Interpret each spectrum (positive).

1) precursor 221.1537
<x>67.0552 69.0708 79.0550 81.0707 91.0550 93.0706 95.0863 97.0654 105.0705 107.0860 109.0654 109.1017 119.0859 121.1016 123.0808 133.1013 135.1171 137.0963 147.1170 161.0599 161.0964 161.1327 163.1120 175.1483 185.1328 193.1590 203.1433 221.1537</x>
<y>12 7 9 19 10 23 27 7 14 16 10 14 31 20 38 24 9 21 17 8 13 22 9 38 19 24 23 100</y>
<annotation>"C5H7+ loss of C9H14O2" "C5H9+ loss of C9H12O2" "C6H7+ loss of C8H14O2" "C6H9+ loss of C8H12O2" "C7H7+ loss of C7H14O2" "C7H9+ loss of C7H12O2" "C7H11+ loss of C7H10O2" "C6H9O+ loss of C8H12O" "C8H9+ loss of C6H12O2" "C8H11+ loss of C6H10O2" "C7H9O+ loss of C7H12O" "C8H13+ loss of C6H8O2" "C9H11+ loss of C5H10O2" "" "" "" "C10H15+ loss of C4H6O2" "C9H13O+ loss of C5H8O" "C11H15+ loss of C3H6O2" "" "C11H13O+ loss of C3H8O" "C12H17+ loss of C2H4O2" "C11H15O+ loss of C3H6O" "C13H19+ loss of CH2O2" "C14H17+ loss of 2 H2O" "C13H21O+ loss of CO" "C14H19O+ loss of H2O" "C14H21O2+ precursor"</annotation>
The ion is C14H21O2+. (p = 1.00). Elutes at 10.8 min.

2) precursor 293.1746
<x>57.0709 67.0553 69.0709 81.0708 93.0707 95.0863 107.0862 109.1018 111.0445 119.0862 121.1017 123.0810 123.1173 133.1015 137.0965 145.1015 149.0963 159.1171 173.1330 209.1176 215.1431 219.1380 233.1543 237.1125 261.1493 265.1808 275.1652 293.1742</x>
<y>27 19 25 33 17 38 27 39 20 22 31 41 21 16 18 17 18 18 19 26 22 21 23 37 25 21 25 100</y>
<annotation>"C4H9+" "C5H7+" "C5H9+" "C6H9+" "C7H9+" "C7H11+ loss of C10H14O4" "C8H11+ loss of C9H14O4" "C8H13+ loss of C9H12O4" "C6H7O2+ loss of C11H18O2" "C9H11+ loss of C8H14O4" "" "" "C9H15+ loss of C8H10O4" "" "C9H13O+ loss of C8H12O3" "C11H13+ loss of C6H12O4" "C10H13O+ loss of C7H12O3" "C12H15+ loss of C5H10O4" "C13H17+ loss of C4H8O4" "C12H17O3+ loss of C5H8O" "C15H19O+ loss of C2H6O3" "C14H19O2+ loss of C3H6O2" "C15H21O2+ loss of C2H4O2" "C13H17O4+ loss of C4H8" "C16H21O3+ loss of CH4O" "C16H25O3+ loss of CO" "C17H23O3+ loss of H2O" "C17H25O4+ precursor"</annotation>
The ion is C17H25O4+. (p = 0.99). Elutes at 10.8 min.

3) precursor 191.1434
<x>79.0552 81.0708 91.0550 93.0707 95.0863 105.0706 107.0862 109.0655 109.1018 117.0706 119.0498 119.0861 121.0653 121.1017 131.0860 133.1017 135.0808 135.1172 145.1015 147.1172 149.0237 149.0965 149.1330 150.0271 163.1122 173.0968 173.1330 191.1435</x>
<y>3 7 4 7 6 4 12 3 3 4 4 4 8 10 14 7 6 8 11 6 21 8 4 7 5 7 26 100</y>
<annotation>"C6H7+ loss of C7H12O" "C6H9+ loss of C7H10O" "C7H7+ loss of C6H12O" "C7H9+ loss of C6H10O" "C7H11+ loss of C6H8O" "C8H9+ loss of C5H10O" "C8H11+ loss of C5H8O" "C7H9O+ loss of C6H10" "C8H13+ loss of C5H6O" "C9H9+ loss of C4H10O" "C8H7O+ loss of C5H12" "C9H11+ loss of C4H8O" "C8H9O+ loss of C5H10" "" "C10H11+ loss of C3H8O" "" "C9H11O+ loss of C4H8" "C10H15+ loss of C3H4O" "C11H13+ loss of C2H6O" "C11H15+ loss of C2H4O" "" "C10H13O+ loss of C3H6" "C11H17+ loss of C2H2O" "" "C11H15O+ loss of C2H4" "" "C13H17+ loss of H2O" "C13H19O+ precursor"</annotation>
The ion is C13H19O+. (p = 1.00). Elutes at 10.8 min.

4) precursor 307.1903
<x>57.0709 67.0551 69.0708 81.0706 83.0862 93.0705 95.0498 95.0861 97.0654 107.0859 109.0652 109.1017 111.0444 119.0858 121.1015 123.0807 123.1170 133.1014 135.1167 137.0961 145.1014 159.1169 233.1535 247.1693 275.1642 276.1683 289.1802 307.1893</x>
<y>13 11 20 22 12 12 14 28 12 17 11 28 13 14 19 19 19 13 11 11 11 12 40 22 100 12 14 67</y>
No confident match or formula. Elutes at 10.9 min.

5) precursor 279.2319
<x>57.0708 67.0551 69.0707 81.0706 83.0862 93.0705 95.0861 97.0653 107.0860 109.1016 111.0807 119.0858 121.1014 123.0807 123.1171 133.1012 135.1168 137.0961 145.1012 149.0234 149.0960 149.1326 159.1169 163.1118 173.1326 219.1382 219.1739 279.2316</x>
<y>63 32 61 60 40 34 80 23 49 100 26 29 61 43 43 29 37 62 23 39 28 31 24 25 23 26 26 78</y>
<annotation>"C4H9+" "C5H7+" "C5H9+" "C6H9+ loss of C12H22O2" "C6H11+ loss of C12H20O2" "C7H9+ loss of C11H22O2" "C7H11+ loss of C11H20O2" "C6H9O+ loss of C12H22O" "C8H11+ loss of C10H20O2" "C8H13+ loss of C10H18O2" "C7H11O+ loss of C11H20O" "C9H11+ loss of C9H20O2" "" "" "C9H15+ loss of C9H16O2" "" "C10H15+ loss of C8H16O2" "C9H13O+ loss of C9H18O" "C11H13+ loss of C7H18O2" "" "C10H13O+ loss of C8H18O" "C11H17+ loss of C7H14O2" "" "C11H15O+ loss of C7H16O" "" "" "" "C18H31O2+ precursor"</annotation>
The ion is C18H31O2+. (p = 0.99). Elutes at 11.0 min.

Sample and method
Listed for the study as a whole: Synechococcus, environmental samples
Mass spectrometer: Q Exactive
Method: Neg mode, MS1
Material: marine DOM
Data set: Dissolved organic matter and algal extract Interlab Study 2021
